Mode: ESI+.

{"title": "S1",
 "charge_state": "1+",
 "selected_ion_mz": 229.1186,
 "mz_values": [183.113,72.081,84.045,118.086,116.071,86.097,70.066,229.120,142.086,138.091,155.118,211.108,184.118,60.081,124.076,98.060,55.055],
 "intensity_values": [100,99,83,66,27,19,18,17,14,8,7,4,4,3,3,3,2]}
Composition C10H17N2O4+; not identified further. Class: Carboxylic acids and derivatives. (p = 1.00). RT 1.6 min. CE 30.
Assigned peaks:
70.066 = C4H8N+
72.081 = C4H10N+
84.045 = C4H6NO+
86.097 = C5H12N+
116.071 = C5H10NO2+
118.086 = C5H12NO2+
138.091 = C8H12NO+ loss of C2H5NO3
142.086 = C7H12NO2+ loss of C3H5NO2
155.118 = C8H15N2O+ loss of C2H2O3
183.113 = C9H15N2O2+ loss of CH2O2
229.120 = C10H17N2O4+ precursor

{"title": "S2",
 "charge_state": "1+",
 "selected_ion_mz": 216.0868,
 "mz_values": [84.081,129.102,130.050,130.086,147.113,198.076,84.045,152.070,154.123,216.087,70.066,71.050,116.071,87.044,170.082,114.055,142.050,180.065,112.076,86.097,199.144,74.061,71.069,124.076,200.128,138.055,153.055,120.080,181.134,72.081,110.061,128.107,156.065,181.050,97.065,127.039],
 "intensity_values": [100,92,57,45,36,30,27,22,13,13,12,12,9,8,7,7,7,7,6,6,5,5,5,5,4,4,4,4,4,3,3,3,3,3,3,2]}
Likely formula C9H13NO5 ([M+H]+, ion C9H14NO5+). (p = 0.91). RT 1.6 min. CE 30.
Assigned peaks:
70.066 = C4H8N+
71.050 = C4H7O+
74.061 = C3H8NO+
84.045 = C4H6NO+
84.081 = C5H10N+
86.097 = C5H12N+
87.044 = C4H7O2+
112.076 = C6H10NO+
114.055 = C5H8NO2+
116.071 = C5H10NO2+
124.076 = C7H10NO+ loss of C2H4O4
130.050 = C5H8NO3+ loss of C4H6O2
130.086 = C6H12NO2+ loss of C3H2O3
138.055 = C7H8NO2+ loss of C2H6O3
142.050 = C6H8NO3+ loss of C3H6O2
152.070 = C8H10NO2+ loss of CH2O2 + H2O
153.055 = C8H9O3+ loss of CH5NO2
170.082 = C8H12NO3+ loss of CH2O2
180.065 = C9H10NO3+ loss of 2 H2O
198.076 = C9H12NO4+ loss of H2O
216.087 = C9H14NO5+ precursor

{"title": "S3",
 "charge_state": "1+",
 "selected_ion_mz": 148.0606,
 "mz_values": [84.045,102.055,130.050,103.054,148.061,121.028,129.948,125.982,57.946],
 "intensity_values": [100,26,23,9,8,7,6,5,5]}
C5H9NO4, seen as [M+H]+; assigned to glutamic acid, NC(CCC(=O)O)C(=O)O. Class: Carboxylic acids and derivatives. (p = 0.92). RT 1.6 min. CE 30.
Assigned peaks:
84.045 = C4H6NO+ loss of CH2O2 + H2O
102.055 = C4H8NO2+ loss of CH2O2
130.050 = C5H8NO3+ loss of H2O
148.061 = C5H10NO4+ precursor
Possible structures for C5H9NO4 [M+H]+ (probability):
glutamic acid, NC(CCC(=O)O)C(=O)O 0.92
none of these 0.08

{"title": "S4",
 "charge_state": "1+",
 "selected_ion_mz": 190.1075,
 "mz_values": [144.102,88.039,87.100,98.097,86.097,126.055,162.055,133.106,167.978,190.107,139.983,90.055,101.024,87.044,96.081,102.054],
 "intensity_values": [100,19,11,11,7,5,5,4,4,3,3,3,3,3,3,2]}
Composition C8H16NO4+; not identified further. Class: Carboxylic acids and derivatives. (p = 1.00). RT 1.8 min. CE 30.
Assigned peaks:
86.097 = C5H12N+
88.039 = C3H6NO2+
98.097 = C6H12N+ loss of C2H4O4
126.055 = C6H8NO2+ loss of C2H8O2
144.102 = C7H14NO2+ loss of CH2O2
190.107 = C8H16NO4+ precursor

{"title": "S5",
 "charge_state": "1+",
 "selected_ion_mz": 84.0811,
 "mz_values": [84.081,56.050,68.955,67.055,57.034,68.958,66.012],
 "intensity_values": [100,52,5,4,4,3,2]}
Composition C5H10N+; not identified further. May be an in-source fragment. (p = 0.91). RT 2.0 min. CE 30.
Assigned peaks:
56.050 = C3H6N+ loss of C2H4
67.055 = C5H7+ loss of NH3
84.081 = C5H10N+ precursor

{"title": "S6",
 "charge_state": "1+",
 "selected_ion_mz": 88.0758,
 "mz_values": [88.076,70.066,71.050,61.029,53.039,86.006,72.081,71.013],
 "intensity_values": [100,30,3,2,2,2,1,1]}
Likely formula C4H9NO ([M+H]+, ion C4H10NO+). (p = 0.94). RT 1.8 min. CE 30.
Assigned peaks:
53.039 = C4H5+ loss of H2O + NH3
70.066 = C4H8N+ loss of H2O
71.050 = C4H7O+ loss of NH3
88.076 = C4H10NO+ precursor
Possible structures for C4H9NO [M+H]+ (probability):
3-iminobutan-2-ol, CC(=N)C(C)O 0.13
4-iminobutan-2-ol, CC(O)CC=N 0.08
4-iminobutan-1-ol, N=CCCCO 0.05
none of these 0.74

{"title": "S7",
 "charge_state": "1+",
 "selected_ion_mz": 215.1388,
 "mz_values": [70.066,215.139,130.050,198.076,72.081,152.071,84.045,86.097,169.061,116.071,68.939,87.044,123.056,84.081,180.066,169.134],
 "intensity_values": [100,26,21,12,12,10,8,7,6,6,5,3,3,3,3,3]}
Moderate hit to H-Pro-Val-OH, CC(C)C(NC(=O)C1CCCN1)C(=O)O; C10H18N2O3 as [M+H]+. The formula is firmer than the structure. RT 1.7 min. CE 30.
Assigned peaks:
70.066 = C4H8N+
72.081 = C4H10N+
84.045 = C4H6NO+
84.081 = C5H10N+
86.097 = C5H12N+
116.071 = C5H10NO2+ loss of C5H9NO
169.134 = C9H17N2O+ loss of CH2O2
215.139 = C10H19N2O3+ precursor

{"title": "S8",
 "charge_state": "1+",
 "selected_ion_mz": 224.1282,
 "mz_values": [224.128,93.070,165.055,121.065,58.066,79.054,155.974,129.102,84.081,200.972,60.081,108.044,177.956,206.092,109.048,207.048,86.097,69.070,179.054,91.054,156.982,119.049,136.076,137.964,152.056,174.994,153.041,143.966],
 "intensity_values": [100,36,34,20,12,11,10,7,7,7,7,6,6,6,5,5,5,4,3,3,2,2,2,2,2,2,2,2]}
Composition C12H18NO3+; not identified further. (p = 0.95). RT 2.1 min. CE 30.
Assigned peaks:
58.066 = C3H8N+
60.081 = C3H10N+
69.070 = C5H9+
79.054 = C6H7+
84.081 = C5H10N+
86.097 = C5H12N+
91.054 = C7H7+
93.070 = C7H9+
108.044 = C6H6NO+
119.049 = C8H7O+
121.065 = C8H9O+
136.076 = C8H10NO+ loss of C4H8O2
165.055 = C9H9O3+ loss of C3H9N
224.128 = C12H18NO3+ precursor

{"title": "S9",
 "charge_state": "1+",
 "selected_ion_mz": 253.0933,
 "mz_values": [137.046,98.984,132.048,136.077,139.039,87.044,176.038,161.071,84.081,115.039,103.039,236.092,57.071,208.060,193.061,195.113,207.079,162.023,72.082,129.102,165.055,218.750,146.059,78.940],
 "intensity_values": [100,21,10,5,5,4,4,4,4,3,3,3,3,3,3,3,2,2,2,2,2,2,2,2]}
Likely formula C10H12N4O4 ([M+H]+, ion C10H13N4O4+). (p = 0.97). RT 1.7 min. CE 30.
Assigned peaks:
87.044 = C4H7O2+
137.046 = C5H5N4O+
139.039 = C7H7O3+
Possible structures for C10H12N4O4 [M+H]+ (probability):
Deoxyinosine, O=c1[nH]cnc2c1ncn2C1CC(O)C(CO)O1 0.30
none of these 0.70

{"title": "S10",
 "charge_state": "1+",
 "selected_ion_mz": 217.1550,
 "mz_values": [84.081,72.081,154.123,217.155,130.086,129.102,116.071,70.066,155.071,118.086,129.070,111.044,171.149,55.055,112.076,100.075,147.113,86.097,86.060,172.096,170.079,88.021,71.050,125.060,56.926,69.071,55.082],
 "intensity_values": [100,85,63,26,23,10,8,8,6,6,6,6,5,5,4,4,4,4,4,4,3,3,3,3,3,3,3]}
Likely formula C10H20N2O3 ([M+H]+, ion C10H21N2O3+). Class: Carboxylic acids and derivatives. (p = 0.95). RT 2.0 min. CE 30.
Assigned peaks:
55.055 = C4H7+
70.066 = C4H8N+
72.081 = C4H10N+
84.081 = C5H10N+
100.075 = C5H10NO+
111.044 = C6H7O2+
112.076 = C6H10NO+
116.071 = C5H10NO2+
118.086 = C5H12NO2+ loss of C5H9NO
129.102 = C6H13N2O+ loss of C4H8O2
130.086 = C6H12NO2+ loss of C4H9NO
154.123 = C9H16NO+ loss of CH5NO2
171.149 = C9H19N2O+ loss of CH2O2
217.155 = C10H21N2O3+ precursor

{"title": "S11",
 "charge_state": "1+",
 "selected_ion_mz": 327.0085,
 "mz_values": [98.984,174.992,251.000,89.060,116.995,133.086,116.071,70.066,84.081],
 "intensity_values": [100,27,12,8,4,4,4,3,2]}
Ion formula probably C9H19Cl3O4P+. (p = 0.80). RT 1.9 min. CE 30.
Possible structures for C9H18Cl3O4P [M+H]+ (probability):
Tris(2-chloropropyl) phosphate, CC(Cl)COP(=O)(OCC(C)Cl)OCC(C)Cl 0.19
Tris(1-chloro-2-propyl)phosphate, CC(CCl)OP(=O)(OC(C)CCl)OC(C)CCl 0.17
bis(1-chloropropan-2-yl) 2-chloropropyl phosphate, CC(Cl)COP(=O)(OC(C)CCl)OC(C)CCl 0.06
1-chloropropan-2-yl bis(2-chloropropyl) phosphate, CC(Cl)COP(=O)(OCC(C)Cl)OC(C)CCl 0.04
Tris(3-chloropropyl) phosphate, O=P(OCCCCl)(OCCCCl)OCCCCl 0.04
none of these 0.50

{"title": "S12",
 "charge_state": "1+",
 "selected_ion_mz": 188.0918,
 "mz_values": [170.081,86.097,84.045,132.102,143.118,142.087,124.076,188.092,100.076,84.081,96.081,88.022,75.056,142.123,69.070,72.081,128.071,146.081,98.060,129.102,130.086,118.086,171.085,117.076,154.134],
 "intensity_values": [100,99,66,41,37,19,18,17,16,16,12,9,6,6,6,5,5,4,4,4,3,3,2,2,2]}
Composition C8H14NO4+; not identified further. Class: Carboxylic acids and derivatives. (p = 0.98). RT 1.7 min. CE 30.
Assigned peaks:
69.070 = C5H9+
72.081 = C4H10N+
84.045 = C4H6NO+
84.081 = C5H10N+
86.097 = C5H12N+
96.081 = C6H10N+ loss of C2H4O4
100.076 = C5H10NO+ loss of C3H4O3
124.076 = C7H10NO+ loss of CH2O2 + H2O
128.071 = C6H10NO2+ loss of C2H4O2
132.102 = C6H14NO2+ loss of C2O2
142.087 = C7H12NO2+ loss of CH2O2
170.081 = C8H12NO3+ loss of H2O
188.092 = C8H14NO4+ precursor

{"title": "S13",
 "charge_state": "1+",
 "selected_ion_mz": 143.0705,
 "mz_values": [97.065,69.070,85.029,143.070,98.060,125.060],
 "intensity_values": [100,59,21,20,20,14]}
Composition C7H11O3+; not identified further. (p = 0.99). RT 1.9 min. CE 30.
Assigned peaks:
69.070 = C5H9+ loss of C2H2O3
85.029 = C4H5O2+ loss of C3H6O
97.065 = C6H9O+ loss of CH2O2
125.060 = C7H9O2+ loss of H2O
143.070 = C7H11O3+ precursor

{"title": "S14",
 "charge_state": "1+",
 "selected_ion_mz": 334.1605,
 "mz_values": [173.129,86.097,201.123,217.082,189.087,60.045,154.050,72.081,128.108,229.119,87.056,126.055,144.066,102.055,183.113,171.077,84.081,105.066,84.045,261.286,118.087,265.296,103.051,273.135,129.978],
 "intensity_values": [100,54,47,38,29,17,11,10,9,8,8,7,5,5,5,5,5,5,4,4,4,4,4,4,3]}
Likely formula C13H23N3O7 ([M+H]+, ion C13H24N3O7+). (p = 0.97). RT 2.1 min. CE 30.
Assigned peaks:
60.045 = C2H6NO+
72.081 = C4H10N+
84.045 = C4H6NO+
84.081 = C5H10N+
86.097 = C5H12N+
87.056 = C3H7N2O+
102.055 = C4H8NO2+
105.066 = C3H9N2O2+
118.087 = C5H12NO2+
126.055 = C6H8NO2+
128.108 = C7H14NO+
144.066 = C6H10NO3+
154.050 = C7H8NO3+
171.077 = C7H11N2O3+
173.129 = C8H17N2O2+
183.113 = C9H15N2O2+
189.087 = C7H13N2O4+
201.123 = C9H17N2O3+
217.082 = C8H13N2O5+

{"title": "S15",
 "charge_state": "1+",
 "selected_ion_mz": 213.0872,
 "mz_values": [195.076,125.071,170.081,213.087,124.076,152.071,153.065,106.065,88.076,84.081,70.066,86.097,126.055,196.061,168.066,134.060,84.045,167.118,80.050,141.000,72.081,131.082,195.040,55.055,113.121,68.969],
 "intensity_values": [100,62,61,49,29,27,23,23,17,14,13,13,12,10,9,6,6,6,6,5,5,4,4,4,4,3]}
Composition C9H13N2O4+; not identified further. (p = 0.99). RT 1.9 min. CE 30.
Assigned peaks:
70.066 = C4H8N+
72.081 = C4H10N+
80.050 = C5H6N+
84.045 = C4H6NO+
84.081 = C5H10N+
88.076 = C4H10NO+
106.065 = C7H8N+
124.076 = C7H10NO+ loss of C2H3NO3
125.071 = C6H9N2O+ loss of C3H4O3
126.055 = C6H8NO2+ loss of C3H5NO2
131.082 = C5H11N2O2+ loss of C4H2O2
134.060 = C8H8NO+ loss of CH5NO3
152.071 = C8H10NO2+ loss of CH3NO2
153.065 = C7H9N2O2+ loss of C2H4O2
168.066 = C8H10NO3+ loss of CH3NO
170.081 = C8H12NO3+ loss of HNCO
195.076 = C9H11N2O3+ loss of H2O
196.061 = C9H10NO4+ loss of NH3
213.087 = C9H13N2O4+ precursor

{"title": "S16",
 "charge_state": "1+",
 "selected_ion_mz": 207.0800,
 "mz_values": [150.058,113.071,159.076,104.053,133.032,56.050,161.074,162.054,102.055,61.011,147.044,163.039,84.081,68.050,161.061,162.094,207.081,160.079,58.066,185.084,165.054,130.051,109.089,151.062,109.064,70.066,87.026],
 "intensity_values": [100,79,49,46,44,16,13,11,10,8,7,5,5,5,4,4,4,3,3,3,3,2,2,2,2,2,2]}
C7H14N2O3S, seen as [M+H]+. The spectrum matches Glycyl-dl-methionine, CSCCC(NC(=O)CN)C(=O)O (MSI level 2). RT 1.6 min. CE 30.
Assigned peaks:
56.050 = C3H6N+
61.011 = C2H5S+
68.050 = C4H6N+
70.066 = C4H8N+
84.081 = C5H10N+
102.055 = C4H8NO2+
104.053 = C4H10NS+
113.071 = C5H9N2O+ loss of C2H6O2S
130.051 = C5H8NO3+ loss of C2H7NS
133.032 = C5H9O2S+ (*C(CCSC)C(=O)O)
150.058 = C5H12NO2S+ (*NC(CCSC)C(=O)O)
159.076 = C6H11N2O3+ loss of CH4S
161.074 = C6H13N2OS+ loss of CH2O2
207.081 = C7H15N2O3S+ precursor

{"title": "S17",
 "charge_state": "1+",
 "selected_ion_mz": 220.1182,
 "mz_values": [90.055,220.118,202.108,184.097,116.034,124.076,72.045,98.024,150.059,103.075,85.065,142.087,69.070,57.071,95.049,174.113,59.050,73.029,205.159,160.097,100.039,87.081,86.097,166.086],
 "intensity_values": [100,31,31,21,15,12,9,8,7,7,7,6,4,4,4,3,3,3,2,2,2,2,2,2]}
[M+H]+, C9H17NO5, CC(C)(CO)C(O)C(=O)NCCC(=O)O, pantothenic acid [level 2]. Belongs to Organic oxygen compounds / Organooxygen compounds. RT 1.7 min. CE 30.
Assigned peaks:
57.071 = C4H9+
59.050 = C3H7O+
69.070 = C5H9+
72.045 = C3H6NO+
73.029 = C3H5O2+
85.065 = C5H9O+
86.097 = C5H12N+
87.081 = C5H11O+
90.055 = C3H8NO2+
95.049 = C6H7O+
98.024 = C4H4NO2+
100.039 = C4H6NO2+
103.075 = C5H11O2+ (*C(O)C(C)(C)CO)
116.034 = C4H6NO3+ (*C(=O)NCCC(=O)O)
124.076 = C7H10NO+ loss of C2H8O4
142.087 = C7H12NO2+ loss of C2H6O3
160.097 = C7H14NO3+ (*CNC(=O)C(O)C(C)(C)CO)
166.086 = C9H12NO2+ loss of 3 H2O
174.113 = C8H16NO3+ loss of CH2O2
184.097 = C9H14NO3+ loss of 2 H2O
202.108 = C9H16NO4+ loss of H2O
220.118 = C9H18NO5+ precursor

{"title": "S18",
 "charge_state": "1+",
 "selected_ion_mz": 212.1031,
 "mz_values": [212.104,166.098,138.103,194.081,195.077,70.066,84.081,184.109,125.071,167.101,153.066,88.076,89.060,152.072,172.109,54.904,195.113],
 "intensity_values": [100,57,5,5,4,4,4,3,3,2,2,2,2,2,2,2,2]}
Composition C9H14N3O3+; not identified further. Class: Carboxylic acids and derivatives. (p = 1.00). RT 1.7 min. CE 30.
Assigned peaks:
70.066 = C4H8N+
84.081 = C5H10N+
125.071 = C6H9N2O+ loss of C3H5NO2
138.103 = C7H12N3+ loss of C2H2O3
166.098 = C8H12N3O+ loss of CH2O2
184.109 = C8H14N3O2+ loss of CO
195.077 = C9H11N2O3+ loss of NH3
212.104 = C9H14N3O3+ precursor

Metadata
Mass spectrometer: Thermo Scientific Q Exactive Plus
Repository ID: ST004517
